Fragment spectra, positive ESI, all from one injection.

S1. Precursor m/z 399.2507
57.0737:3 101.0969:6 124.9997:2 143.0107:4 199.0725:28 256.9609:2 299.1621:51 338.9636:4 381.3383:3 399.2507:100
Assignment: Tri(butoxyethyl)phosphate, C18H39O7P, [M+H]+, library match (level 2). SMILES C(CCC)OCCOP(=O)(OCCOCCCC)OCCOCCCC. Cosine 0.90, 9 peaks. It comes off at 1.3 min.
Peak assignments: 101.0969 = C6H13O+ from *CCOCCCC; 124.9997 = C2H6O4P+; 143.0107 = C2H8O5P+; 199.0725 = C6H16O5P+; 299.1621 = C12H28O6P+ from *OP(=O)(OCCOCCCC)OCCOCCCC; 399.2507 = C18H40O7P+ (precursor)

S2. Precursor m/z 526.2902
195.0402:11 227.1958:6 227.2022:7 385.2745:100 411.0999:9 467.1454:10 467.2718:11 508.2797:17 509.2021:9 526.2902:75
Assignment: Level 3: LPE 22:6 | C27H44NO7P | [M+H]+. Double-bond position and branching are not determined. It comes off at 1.3 min.
Peak assignments: 385.2745 = C25H37O3+; 508.2797 = C27H43NO6P+; 526.2902 = C27H45NO7P+ (precursor)

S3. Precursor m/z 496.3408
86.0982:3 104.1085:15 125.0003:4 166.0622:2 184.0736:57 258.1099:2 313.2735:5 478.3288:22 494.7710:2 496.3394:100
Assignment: lysophosphatidylcholine; LPC 16:0; C24H50NO7P; [M+H]+. The spectrum gives chain length, not branching or attachment site. It comes off at 1.6 min.
Peak assignments: 125.0003 = C2H6O4P+; 184.0736 = C5H15NO4P+; 313.2735 = C19H37O3+; 478.3288 = C24H49NO6P+; 496.3394 = C24H51NO7P+ (precursor)

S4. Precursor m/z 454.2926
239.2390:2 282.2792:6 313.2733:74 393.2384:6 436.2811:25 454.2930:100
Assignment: Level 3: LPE 16:0 | C21H44NO7P | [M+H]+. It comes off at 1.7 min.
Peak assignments: 282.2792 = C18H36NO+; 313.2733 = C19H37O3+; 393.2384 = C19H38O6P+; 436.2811 = C21H43NO6P+; 454.2930 = C21H45NO7P+ (precursor)

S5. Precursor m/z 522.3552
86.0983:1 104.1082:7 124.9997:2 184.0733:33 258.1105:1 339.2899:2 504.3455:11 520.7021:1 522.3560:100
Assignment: Lipid: LPC 18:1 (C26H52NO7P, [M+H]+). It comes off at 1.8 min.
Peak assignments: 124.9997 = C2H6O4P+; 184.0733 = C5H15NO4P+; 339.2899 = C21H39O3+; 504.3455 = C26H51NO6P+; 522.3560 = C26H53NO7P+ (precursor)

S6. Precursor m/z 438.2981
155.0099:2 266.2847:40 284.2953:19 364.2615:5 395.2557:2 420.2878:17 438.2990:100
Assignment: LPE O-16:1, C21H44NO6P, [M+H]+ (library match). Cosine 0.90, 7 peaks. It comes off at 2.1 min.
Peak assignments: 155.0099 = C3H8O5P+; 266.2847 = C18H36N+; 284.2953 = C18H38NO+; 364.2615 = C18H39NO4P+; 420.2878 = C21H43NO5P+; 438.2990 = C21H45NO6P+ (precursor)

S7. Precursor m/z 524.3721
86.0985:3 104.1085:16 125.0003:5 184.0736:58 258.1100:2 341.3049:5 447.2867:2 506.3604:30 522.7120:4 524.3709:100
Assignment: LPC 18:0, C26H54NO7P, [M+H]+; lysophosphatidylcholine by its class-specific fragments. It comes off at 2.5 min.
Peak assignments: 125.0003 = C2H6O4P+; 184.0736 = C5H15NO4P+; 258.1100 = C8H21NO6P+; 341.3049 = C21H41O3+; 506.3604 = C26H53NO6P+; 524.3709 = C26H55NO7P+ (precursor)

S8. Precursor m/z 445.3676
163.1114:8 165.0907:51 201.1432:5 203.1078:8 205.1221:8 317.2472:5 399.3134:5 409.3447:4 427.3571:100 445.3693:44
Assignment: Ion formula C29H49O3+; adduct and structure open. It comes off at 2.6 min.
Peak assignments: 163.1114 = C11H15O+; 165.0907 = C10H13O2+; 203.1078 = C13H15O2+; 205.1221 = C13H17O2+; 317.2472 = C21H33O2+; 409.3447 = C29H45O+; 427.3571 = C29H47O2+; 445.3693 = C29H49O3+ (precursor)

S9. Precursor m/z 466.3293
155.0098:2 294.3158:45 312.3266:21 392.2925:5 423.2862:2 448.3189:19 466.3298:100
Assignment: Likely formula C23H48NO6P ([M+H]+, ion C23H49NO6P+). It comes off at 2.9 min.
Peak assignments: 155.0098 = C3H8O5P+; 294.3158 = C20H40N+; 312.3266 = C20H42NO+; 392.2925 = C20H43NO4P+; 448.3189 = C23H47NO5P+; 466.3298 = C23H49NO6P+ (precursor)

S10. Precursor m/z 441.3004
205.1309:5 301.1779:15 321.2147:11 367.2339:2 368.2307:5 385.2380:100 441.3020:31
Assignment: Unassigned. It comes off at 3.0 min.

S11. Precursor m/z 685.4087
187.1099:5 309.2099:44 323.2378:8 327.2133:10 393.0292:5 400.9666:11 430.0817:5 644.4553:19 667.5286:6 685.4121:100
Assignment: Not annotated. It comes off at 3.2 min.

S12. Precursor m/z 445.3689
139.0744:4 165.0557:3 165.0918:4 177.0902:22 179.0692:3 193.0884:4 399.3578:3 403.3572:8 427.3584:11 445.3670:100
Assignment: Ion formula C29H49O3+; adduct and structure open. It comes off at 3.5 min.
Peak assignments: 139.0744 = C8H11O2+; 165.0557 = C9H9O3+; 165.0918 = C10H13O2+; 177.0902 = C11H13O2+; 403.3572 = C27H47O2+; 427.3584 = C29H47O2+; 445.3670 = C29H49O3+ (precursor)

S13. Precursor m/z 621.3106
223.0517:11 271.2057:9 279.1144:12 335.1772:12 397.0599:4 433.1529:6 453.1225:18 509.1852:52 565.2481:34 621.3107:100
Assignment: Likely formula C33H50O7P2 ([M+H]+, ion C33H51O7P2+). Class: Benzene and substituted derivatives. It comes off at 4.7 min.
Chance of each structure for C33H50O7P2 [M+H]+: 30% CC(C)(C)c1ccc(OP2OCC3(CO2)COP(=O)(Oc2ccc(C(C)(C)C)cc2C(C)(C)C)OC3)c(C(C)(C)C)c1; 4% CC(C)(C)c1ccc(OP2(=O)OCC3(CO2)COP(=O)(c2ccc(C(C)(C)C)cc2C(C)(C)C)OC3)c(C(C)(C)C)c1 (in silico); 66% something else
Peak assignments: 223.0517 = C11H12O3P+; 271.2057 = C19H27O+; 279.1144 = C15H20O3P+; 335.1772 = C19H28O3P+; 397.0599 = C17H19O7P2+; 433.1529 = C19H31O7P2+; 453.1225 = C21H27O7P2+; 509.1852 = C25H35O7P2+; 565.2481 = C29H43O7P2+; 621.3107 = C33H51O7P2+ (precursor)

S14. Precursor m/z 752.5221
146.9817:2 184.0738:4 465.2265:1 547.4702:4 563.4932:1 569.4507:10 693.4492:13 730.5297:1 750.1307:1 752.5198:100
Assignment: Likely formula C40H76NO8P ([M+Na]+, ion C40H76NNaO8P+). Class: Glycerophospholipids. It comes off at 5.6 min.
Peak assignments: 146.9817 = C2H5NaO4P+; 693.4492 = C37H67NaO8P+; 752.5198 = C40H76NNaO8P+ (precursor)

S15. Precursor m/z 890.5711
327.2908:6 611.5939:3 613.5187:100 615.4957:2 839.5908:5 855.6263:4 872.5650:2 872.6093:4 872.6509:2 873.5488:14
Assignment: Fragments are those of a phosphatidylinositol. Mass fits PI 37:4, C46H81O13P, as [M+NH4]+. It comes off at 5.6 min.
Peak assignments: 327.2908 = C20H39O3+; 613.5187 = C40H69O4+; 873.5488 = C46H82O13P+

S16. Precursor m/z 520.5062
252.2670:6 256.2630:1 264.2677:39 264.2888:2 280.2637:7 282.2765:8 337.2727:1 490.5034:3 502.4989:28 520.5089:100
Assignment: Head-group and chain ions give ceramide: Cer 18:1;O2/16:0, C34H67NO3, [M+H-H2O]+. Double-bond positions are not determined. It comes off at 5.9 min.
Peak assignments: 264.2677 = C18H34N+; 280.2637 = C18H34NO+; 502.4989 = C34H64NO+; 520.5089 = C34H66NO2+ (precursor)

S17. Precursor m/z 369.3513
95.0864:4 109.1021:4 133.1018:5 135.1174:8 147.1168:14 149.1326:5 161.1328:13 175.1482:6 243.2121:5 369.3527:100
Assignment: Ion formula C27H45+; adduct and structure open. It comes off at 6.0 min.
Peak assignments: 95.0864 = C7H11+; 109.1021 = C8H13+; 133.1018 = C10H13+; 135.1174 = C10H15+; 147.1168 = C11H15+; 149.1326 = C11H17+; 161.1328 = C12H17+; 175.1482 = C13H19+; 243.2121 = C18H27+; 369.3527 = C27H45+ (precursor)

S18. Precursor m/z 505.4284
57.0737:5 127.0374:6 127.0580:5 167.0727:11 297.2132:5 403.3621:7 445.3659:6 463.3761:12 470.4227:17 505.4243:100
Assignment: No annotation. It comes off at 6.0 min.

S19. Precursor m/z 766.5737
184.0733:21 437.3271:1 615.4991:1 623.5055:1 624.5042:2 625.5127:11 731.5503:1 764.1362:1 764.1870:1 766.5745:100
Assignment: Lipid: PC O-36:5 (C44H80NO7P, [M+H]+). It comes off at 6.1 min.
Peak assignments: 184.0733 = C5H15NO4P+; 623.5055 = C41H67O4+; 766.5745 = C44H81NO7P+ (precursor)

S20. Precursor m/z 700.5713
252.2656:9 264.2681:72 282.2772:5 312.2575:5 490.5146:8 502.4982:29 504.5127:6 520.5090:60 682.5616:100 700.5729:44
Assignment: [M+H]+ of HexCer 18:1;O2/16:0, C40H77NO8 (rule-based lipid annotation). Double-bond positions are not determined. It comes off at 6.2 min.
Peak assignments: 264.2681 = C18H34N+; 502.4982 = C34H64NO+; 504.5127 = C34H66NO+; 520.5090 = C34H66NO2+; 682.5616 = C40H76NO7+; 700.5729 = C40H78NO8+ (precursor)

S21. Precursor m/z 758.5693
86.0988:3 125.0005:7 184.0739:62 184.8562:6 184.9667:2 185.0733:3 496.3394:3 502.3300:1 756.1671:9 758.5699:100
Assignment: Lipid: PC 34:2 (C42H80NO8P, [M+H]+). It comes off at 6.2 min.
Peak assignments: 125.0005 = C2H6O4P+; 184.0739 = C5H15NO4P+; 496.3394 = C24H51NO7P+; 758.5699 = C42H81NO8P+ (precursor)

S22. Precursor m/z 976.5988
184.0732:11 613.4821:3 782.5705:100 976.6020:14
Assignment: Unknown. It comes off at 6.2 min.

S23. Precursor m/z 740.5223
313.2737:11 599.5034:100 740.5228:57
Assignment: Ion formula C41H75NO8P+; adduct and structure open. Class: Glycerophospholipids. It comes off at 6.4 min.
Peak assignments: 313.2737 = C19H37O3+; 599.5034 = C39H67O4+; 740.5228 = C41H75NO8P+ (precursor)

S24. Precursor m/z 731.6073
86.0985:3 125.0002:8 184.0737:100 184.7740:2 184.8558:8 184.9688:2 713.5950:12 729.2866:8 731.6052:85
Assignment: sphingomyelin; SM 36:1;O2; C41H83N2O6P; [M+H]+. It comes off at 6.5 min.
Peak assignments: 125.0002 = C2H6O4P+; 184.0737 = C5H15NO4P+; 713.5950 = C41H82N2O5P+; 731.6052 = C41H84N2O6P+ (precursor)

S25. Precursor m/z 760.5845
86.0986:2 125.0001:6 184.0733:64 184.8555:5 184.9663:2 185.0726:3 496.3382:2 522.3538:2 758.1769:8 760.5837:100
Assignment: [M+H]+ of PC 34:1, C42H82NO8P (rule-based lipid annotation). It comes off at 6.6 min.
Peak assignments: 125.0001 = C2H6O4P+; 184.0733 = C5H15NO4P+; 760.5837 = C42H83NO8P+ (precursor)

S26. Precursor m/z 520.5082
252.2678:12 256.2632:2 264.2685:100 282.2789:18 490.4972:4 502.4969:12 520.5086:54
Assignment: Ion formula C34H66NO2+; adduct and structure open. It comes off at 6.8 min.
Peak assignments: 252.2678 = C17H34N+; 264.2685 = C18H34N+; 282.2789 = C18H36NO+; 502.4969 = C34H64NO+; 520.5086 = C34H66NO2+ (precursor)

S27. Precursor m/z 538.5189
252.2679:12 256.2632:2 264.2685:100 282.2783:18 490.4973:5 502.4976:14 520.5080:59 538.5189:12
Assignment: Head-group and chain ions give ceramide: Cer 18:1;O2/16:0, C34H67NO3, [M+H]+. It comes off at 6.8 min.
Peak assignments: 252.2679 = C17H34N+; 264.2685 = C18H34N+; 282.2783 = C18H36NO+; 490.4973 = C33H64NO+; 502.4976 = C34H64NO+; 520.5080 = C34H66NO2+; 538.5189 = C34H68NO3+ (precursor)

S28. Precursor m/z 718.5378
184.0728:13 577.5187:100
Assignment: Ion formula C39H77NO8P+; adduct and structure open. It comes off at 6.8 min.
Peak assignments: 184.0728 = C5H15NO4P+; 577.5187 = C37H69O4+

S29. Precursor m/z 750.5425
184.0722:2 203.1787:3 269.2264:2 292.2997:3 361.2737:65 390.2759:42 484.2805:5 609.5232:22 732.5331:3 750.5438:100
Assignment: Likely formula C43H76NO7P ([M+H]+, ion C43H77NO7P+). It comes off at 6.8 min.
Peak assignments: 203.1787 = C15H23+; 292.2997 = C20H38N+; 361.2737 = C23H37O3+; 390.2759 = C20H41NO4P+; 484.2805 = C25H43NO6P+; 732.5331 = C43H75NO6P+; 750.5438 = C43H77NO7P+ (precursor)

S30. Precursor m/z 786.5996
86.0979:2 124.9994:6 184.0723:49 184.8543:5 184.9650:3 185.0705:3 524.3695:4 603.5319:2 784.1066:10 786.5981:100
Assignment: PC 36:2, C44H84NO8P, [M+H]+; phosphatidylcholine by its class-specific fragments. It comes off at 6.8 min.
Peak assignments: 124.9994 = C2H6O4P+; 184.0723 = C5H15NO4P+; 524.3695 = C26H55NO7P+; 786.5981 = C44H85NO8P+ (precursor)

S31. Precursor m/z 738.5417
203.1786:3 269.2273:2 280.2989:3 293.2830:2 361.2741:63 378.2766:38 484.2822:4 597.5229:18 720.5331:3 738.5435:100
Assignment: Likely formula C42H76NO7P ([M+H]+, ion C42H77NO7P+). It comes off at 6.9 min.
Peak assignments: 203.1786 = C15H23+; 280.2989 = C19H38N+; 361.2741 = C23H37O3+; 378.2766 = C19H41NO4P+; 484.2822 = C25H43NO6P+; 597.5229 = C40H69O3+; 720.5331 = C42H75NO6P+; 738.5435 = C42H77NO7P+ (precursor)

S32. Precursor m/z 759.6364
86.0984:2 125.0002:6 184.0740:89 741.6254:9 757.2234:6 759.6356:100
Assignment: Lipid: SM 38:1;O2 (C43H87N2O6P, [M+H]+). Only the total of carbons and double bonds is known. It comes off at 7.1 min.
Peak assignments: 125.0002 = C2H6O4P+; 184.0740 = C5H15NO4P+; 741.6254 = C43H86N2O5P+; 759.6356 = C43H88N2O6P+ (precursor)

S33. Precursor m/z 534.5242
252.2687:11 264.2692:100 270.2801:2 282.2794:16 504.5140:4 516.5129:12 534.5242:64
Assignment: Ion formula C35H68NO2+; adduct and structure open. It comes off at 7.1 min.
Peak assignments: 252.2687 = C17H34N+; 264.2692 = C18H34N+; 282.2794 = C18H36NO+; 504.5140 = C34H66NO+; 516.5129 = C35H66NO+; 534.5242 = C35H68NO2+ (precursor)

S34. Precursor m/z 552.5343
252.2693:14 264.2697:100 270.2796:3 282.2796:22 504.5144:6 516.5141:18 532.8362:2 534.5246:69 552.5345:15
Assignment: Fragments are those of a ceramide. Mass fits Cer 18:1;O2/17:0, C35H69NO3, as [M+H]+. It comes off at 7.1 min.
Peak assignments: 252.2693 = C17H34N+; 264.2697 = C18H34N+; 282.2796 = C18H36NO+; 504.5144 = C34H66NO+; 516.5141 = C35H66NO+; 534.5246 = C35H68NO2+; 552.5345 = C35H70NO3+ (precursor)

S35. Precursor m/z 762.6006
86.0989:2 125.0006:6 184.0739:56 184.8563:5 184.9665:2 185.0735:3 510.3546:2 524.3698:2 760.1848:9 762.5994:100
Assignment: Level 3: PC 34:0 | C42H84NO8P | [M+H]+. It comes off at 7.1 min.
Peak assignments: 125.0006 = C2H6O4P+; 184.0739 = C5H15NO4P+; 762.5994 = C42H85NO8P+ (precursor)

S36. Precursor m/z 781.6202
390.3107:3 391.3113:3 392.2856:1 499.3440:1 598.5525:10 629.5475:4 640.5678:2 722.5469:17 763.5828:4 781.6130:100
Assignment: No confident match or formula. It comes off at 7.1 min.

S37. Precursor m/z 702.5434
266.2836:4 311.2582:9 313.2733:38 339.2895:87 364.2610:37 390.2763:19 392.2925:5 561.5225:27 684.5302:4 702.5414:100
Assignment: Likely formula C39H76NO7P ([M+H]+, ion C39H77NO7P+). It comes off at 7.1 min.
Peak assignments: 266.2836 = C18H36N+; 311.2582 = C19H35O3+; 313.2733 = C19H37O3+; 339.2895 = C21H39O3+; 364.2610 = C18H39NO4P+; 390.2763 = C20H41NO4P+; 392.2925 = C20H43NO4P+; 561.5225 = C37H69O3+; 684.5302 = C39H75NO6P+; 702.5414 = C39H77NO7P+ (precursor)

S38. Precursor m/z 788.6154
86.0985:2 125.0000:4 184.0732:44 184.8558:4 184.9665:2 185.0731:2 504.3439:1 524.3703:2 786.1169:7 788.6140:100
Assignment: PC 36:1, C44H86NO8P, [M+H]+; phosphatidylcholine by its class-specific fragments. It comes off at 7.2 min.
Peak assignments: 125.0000 = C2H6O4P+; 184.0732 = C5H15NO4P+; 524.3703 = C26H55NO7P+; 788.6140 = C44H87NO8P+ (precursor)

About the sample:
Study organism: Homo sapiens/Rattus norvegicus
Run details: method: QTOF positive mode
Study: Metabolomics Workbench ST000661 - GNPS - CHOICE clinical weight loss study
